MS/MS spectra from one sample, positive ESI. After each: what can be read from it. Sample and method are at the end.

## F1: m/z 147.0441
	72.0814/65
	79.0548/34
	91.0547/9 (C7H7+)
	103.0546/100 (C8H7+)
	107.0495/64
	112.1123/16
	119.0493/8 (C8H7O+)
	121.0286/11 (C7H5O2+)
	122.0194/36
	124.0151/15
	128.0496/9
	129.1387/10
	131.0492/15
	147.0443/10 (precursor)
The ion is C9H7O2+. Confidence 0.98. Retention 5.1 min.

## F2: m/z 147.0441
	72.0814/10
	84.0449/4
	91.0547/14 (C7H7+)
	103.0546/15 (C8H7+)
	107.0495/8
	119.0494/100 (C8H7O+)
	120.0526/8
	122.0194/11
	124.0150/4
	130.0500/3
	147.0440/42 (precursor)
The ion is C9H7O2+. Confidence 1.00. Retention 5.3 min.

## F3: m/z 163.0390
	89.0390/7 (C7H5+)
	91.0546/2
	95.0495/8
	107.0494/5 (C7H7O+)
	117.0336/14 (C8H5O+)
	119.0493/24 (C8H7O+)
	123.0441/60
	135.0440/51 (C8H7O2+)
	136.0473/4
	137.0598/2
	145.0283/37 (C9H5O2+)
	146.0317/3
	147.0439/16
	163.0388/100 (precursor)
The ion is C9H7O3+. Confidence 1.00. Retention 5.3 min.

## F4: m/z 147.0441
	72.0814/33
	79.0548/6
	84.0449/8
	91.0547/17 (C7H7+)
	103.0546/21 (C8H7+)
	107.0494/11
	112.1124/9
	119.0494/100 (C8H7O+)
	120.0526/8
	121.0286/9 (C7H5O2+)
	122.0194/26
	124.0152/11
	130.0500/5
	147.0441/42 (precursor)
The ion is C9H7O2+. Confidence 0.99. Retention 5.3 min.

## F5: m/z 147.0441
	72.0814/10
	91.0547/21 (C7H7+)
	112.1124/3
	119.0493/88 (C8H7O+)
	120.0526/8
	122.0194/7
	124.0151/3
	147.0440/100 (precursor)
The ion is C9H7O2+. Confidence 1.00. Retention 5.5 min.

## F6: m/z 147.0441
	71.0498/4
	72.0814/37
	75.0923/4
	85.0289/4
	91.0547/22 (C7H7+)
	100.1124/6
	112.1123/11
	119.0493/96 (C8H7O+)
	120.0526/8
	121.0287/5 (C7H5O2+)
	122.0194/22
	124.0150/9
	129.1388/7
	147.0440/100 (precursor)
The ion is C9H7O2+. Confidence 1.00. Retention 5.6 min.

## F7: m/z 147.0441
	72.0814/7
	91.0547/20 (C7H7+)
	100.1125/5
	119.0493/86 (C8H7O+)
	120.0526/7
	122.0195/5
	147.0440/100 (precursor)
The ion is C9H7O2+. Confidence 1.00. Retention 5.8 min.

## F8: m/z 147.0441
	91.0547/21 (C7H7+)
	119.0493/90 (C8H7O+)
	120.0526/8
	147.0440/100 (precursor)
The ion is C9H7O2+. Confidence 1.00. Retention 5.9 min.

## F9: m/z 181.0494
	65.0392/5 (C5H5+)
	85.0289/6 (C4H5O2+)
	123.0442/5 (C7H7O2+)
	135.0442/5 (C8H7O2+)
	136.0757/16
	137.0596/5 (C8H9O2+)
	142.0261/10 (C6H6O4+•)
	145.0283/6 (C9H5O2+)
	163.0389/47 (C9H7O3+)
	164.0425/4
	165.0546/7
	174.9848/14
	176.9805/38
	181.0494/100 (precursor)
The ion is C9H9O4+. Confidence 0.91. Retention 5.9 min.

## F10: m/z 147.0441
	91.0547/21 (C7H7+)
	119.0493/92 (C8H7O+)
	120.0526/8
	147.0440/100 (precursor)
The ion is C9H7O2+. Confidence 1.00. Retention 6.1 min.

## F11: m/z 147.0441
	91.0547/22 (C7H7+)
	118.0653/33
	119.0493/89 (C8H7O+)
	120.0526/7
	147.0440/100 (precursor)
The ion is C9H7O2+. Confidence 1.00. Retention 6.2 min.

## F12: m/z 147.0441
	91.0547/24 (C7H7+)
	118.0654/27
	119.0493/93 (C8H7O+)
	120.0526/8
	147.0440/100 (precursor)
The ion is C9H7O2+. Confidence 1.00. Retention 6.3 min.

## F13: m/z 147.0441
	91.0547/22 (C7H7+)
	118.0653/18
	119.0493/90 (C8H7O+)
	120.0527/7
	147.0440/100 (precursor)
The ion is C9H7O2+. Confidence 1.00. Retention 6.4 min.

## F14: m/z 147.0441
	91.0547/20 (C7H7+)
	118.0654/22
	119.0493/87 (C8H7O+)
	120.0526/7
	122.0195/3
	147.0440/100 (precursor)
The ion is C9H7O2+. Confidence 1.00. Retention 6.5 min.

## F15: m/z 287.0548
	81.0340/6 (C5H5O+)
	85.0290/5 (C4H5O2+)
	86.0969/4
	98.9757/5
	107.0494/9 (C7H7O+)
	127.0392/5
	149.0233/45 (C8H5O3+)
	153.0181/9 (C7H5O4+)
	203.0820/5
	215.0701/54 (C13H11O3+)
	243.0650/100 (C14H11O4+)
	271.0598/39
	285.0753/5
	287.0546/24 (precursor)
The ion is C15H11O6+. Confidence 0.92. Retention 7.3 min.

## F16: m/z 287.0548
	107.0494/10 (C7H7O+)
	149.0233/48 (C8H5O3+)
	153.0181/10 (C7H5O4+)
	215.0701/59 (C13H11O3+)
	243.0649/100 (C14H11O4+)
	271.0596/40
	287.0547/9 (precursor)
The ion is C15H11O6+. Confidence 0.92. Retention 7.4 min.

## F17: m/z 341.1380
	114.0916/38
	137.0597/100 (C8H9O2+)
	151.0389/96 (C8H7O3+)
	175.0752/27 (C11H11O2+)
	177.0545/48 (C10H9O3+)
	187.0753/40 (C12H11O2+)
	239.0698/18 (C15H11O3+)
	263.1061/23 (C18H15O2+)
	270.0884/26 (C16H14O4+•)
	271.0954/36
	279.1008/20 (C18H15O3+)
	291.1011/60 (C19H15O3+)
	292.1060/19
	323.1281/17 (C20H19O4+)
The ion is C20H21O5+. Confidence 1.00. Retention 8.9 min.
Structure candidates, most likely first: pinoresinol, COc1cc(C2OCC3C(c4ccc(O)c(OC)c4)OCC23)ccc1O as [M+H-H2O]+ 0.30; COc1ccc(C2OCC3C(c4ccc(O)c(OC)c4)OCC23)cc1O as [M+H-H2O]+ 0.07; COc1ccc(C2OCC3C(c4ccc(OC)c(O)c4)OCC23)cc1O as [M+H-H2O]+ 0.07; C=C1C(=C)C(c2ccc(O)c(OC)c2)OC1c1ccc(O)c(OC)c1 as [M+H]+ 0.04; something else 0.52

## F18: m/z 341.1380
	137.0596/100 (C8H9O2+)
	138.0630/9
	161.0596/25 (C10H9O2+)
	175.0752/46 (C11H11O2+)
	187.0753/17 (C12H11O2+)
	219.0803/10 (C16H11O+)
	247.0751/10 (C17H11O2+)
	251.1064/40 (C17H15O2+)
	252.1097/8
	259.0750/7 (C18H11O2+)
	279.1012/25 (C18H15O3+)
	291.1010/11 (C19H15O3+)
	309.1117/23 (C19H17O4+)
	311.1271/16 (C19H19O4+)
The ion is C20H21O5+. Confidence 1.00. Retention 9.0 min.
Structure candidates for C20H22O6 [M+H-H2O]+, most likely first: Dehydrodiconiferyl alcohol, COc1cc(C2Oc3c(OC)cc(C=CCO)cc3C2CO)ccc1O 0.08; COc1cc(C2Oc3cc(C=CCO)cc(OC)c3C2CO)ccc1O 0.04; something else 0.88

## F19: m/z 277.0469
	69.0705/26 (C5H9+)
	81.0704/18 (C6H9+)
	95.0859/16 (C7H11+)
	97.0651/71 (C6H9O+)
	105.0701/24 (C8H9+)
	119.0857/24 (C9H11+)
	133.1012/34 (C10H13+)
	147.1167/27
	149.0232/64 (C8H5O3+)
	163.0388/100 (C9H7O3+)
	173.0232/16
	215.0702/37
	235.1690/45
	275.2002/49
Ion C12H14KO5+, likely [M+K]+ of C12H14O5; structure open. Confidence 0.91. Retention 10.4 min.

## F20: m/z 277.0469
	69.0705/26 (C5H9+)
	81.0704/20 (C6H9+)
	97.0652/74 (C6H9O+)
	105.0703/18 (C8H9+)
	114.0916/31
	119.0856/18 (C9H11+)
	133.1012/27 (C10H13+)
	147.1167/20
	149.0232/70 (C8H5O3+)
	163.0389/100 (C9H7O3+)
	215.0702/28
	235.1689/44
	275.2005/38
	277.0468/16 (precursor)
Ion C12H14KO5+, likely [M+K]+ of C12H14O5; structure open. Confidence 0.91. Retention 10.4 min.

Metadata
Organism or sample type: Glycine max
Mass spectrometer: Q Exactive
Method: positive ion mode, Q Exactive, MS2
Study: Glycine max (soybean)-MS2
Repository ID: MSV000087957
